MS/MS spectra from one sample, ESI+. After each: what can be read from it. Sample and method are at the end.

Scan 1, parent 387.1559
strong (>30%): 76.0392 [C2H6NO2+] 91.0542 [C7H7+] 194.0811 [C10H12NO3+]
medium (5-30%): 92.0588 176.0706 [C10H10NO2+] 195.0863
weak (<5%): 188.0359 220.0003 296.0933
Result: Composition C20H23N2O6+; not identified further. Estimated probability 0.98. It comes off at 137 s.

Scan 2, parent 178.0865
strong (>30%): 117.0568 [C8H7N+•] 132.0806 [C9H10N+ (loss of CH2O2)]
medium (5-30%): 103.0551 [C8H7+ (loss of C2H5NO2)] 105.0706 [C8H9+ (loss of C2H3NO2)] 115.0538 [C9H7+ (loss of CH5NO2)] 130.0656 [C9H8N+ (loss of CH4O2)] 133.0845
weak (<5%): 106.0652 [C7H8N+ (loss of C3H4O2)] 132.0513
Result: Ion C10H12NO2+, likely [M+H]+ of C10H11NO2; structure open. Estimated probability 0.99. It comes off at 174 s.
Possible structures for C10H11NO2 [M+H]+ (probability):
  1,2,3,4-tetrahydroquinoline-2-carboxylic acid, O=C(O)C1CCc2ccccc2N1 (0.44)
  1,2,3,4-tetrahydroquinolin-2-yl formate, O=COC1CCc2ccccc2N1 (0.04)
  not listed (0.52)

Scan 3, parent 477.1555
strong (>30%): 423.1217 424.1268
medium (5-30%): 126.0911 [C7H12NO+] 133.0665 [C6H10FO2+] 145.0670 [C7H10FO2+] 214.0909 247.0822 251.0708 263.1037 [C14H11N6+] 277.0992 371.1273 381.1139 [C18H14FN6O3+ (loss of C3H4N4)] 395.1258 405.1174 [C17H13N10O3+ (loss of C4H5F)] 413.1398 [C20H14FN10+ (loss of CH2O2 + H2O)] 441.1388 459.1436 [C21H16FN10O2+ (loss of H2O)] 475.2030
Result: Formula only (level 4): ion C21H18FN10O3+; adduct uncertain. It comes off at 234 s.

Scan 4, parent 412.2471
strong (>30%): 271.2279 [C16H31O3+]
medium (5-30%): 93.0696 [C7H9+] 95.0868 [C7H11+] 105.0689 107.0498 [C7H7O+] 107.0887 109.1018 [C8H13+] 113.0584 121.0640 145.0991 177.0453 212.0804 240.2295 272.2330 291.0881 325.1664
Result: LPE 13:0, C18H38NO7P, [M+H]+; lysophosphatidylethanolamine by its class-specific fragments. It comes off at 331 s.

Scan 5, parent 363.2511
strong (>30%): 363.2508 [C20H36NaO4+ precursor]
weak (<5%): 165.0531 [C7H10NaO3+] 193.0845 [C9H14NaO3+] 239.1042 344.2954
Result: Composition C20H36NaO4+; not identified further. Estimated probability 0.92. It comes off at 337 s.
Possible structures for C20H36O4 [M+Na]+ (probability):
  Bis(2-ethylhexyl), CCCCC(CC)COC(=O)C=CC(=O)OCC(CC)CCCC (0.30)
  not listed (0.70)

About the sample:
Sample origin: Ceratotherium simum simum
Mass spectrometer: maXis
Preparation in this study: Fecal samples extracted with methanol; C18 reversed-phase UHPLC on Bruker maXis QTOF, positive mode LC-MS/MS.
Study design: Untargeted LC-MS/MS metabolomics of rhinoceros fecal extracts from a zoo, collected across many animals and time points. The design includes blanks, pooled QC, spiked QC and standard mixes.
Sample: extract: methanol; method: C18 UHPLC, Bruker maXis QTOF, positive mode; material: feces
Dataset: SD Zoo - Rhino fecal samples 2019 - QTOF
Keywords: rhino, transition, fecal metabolome
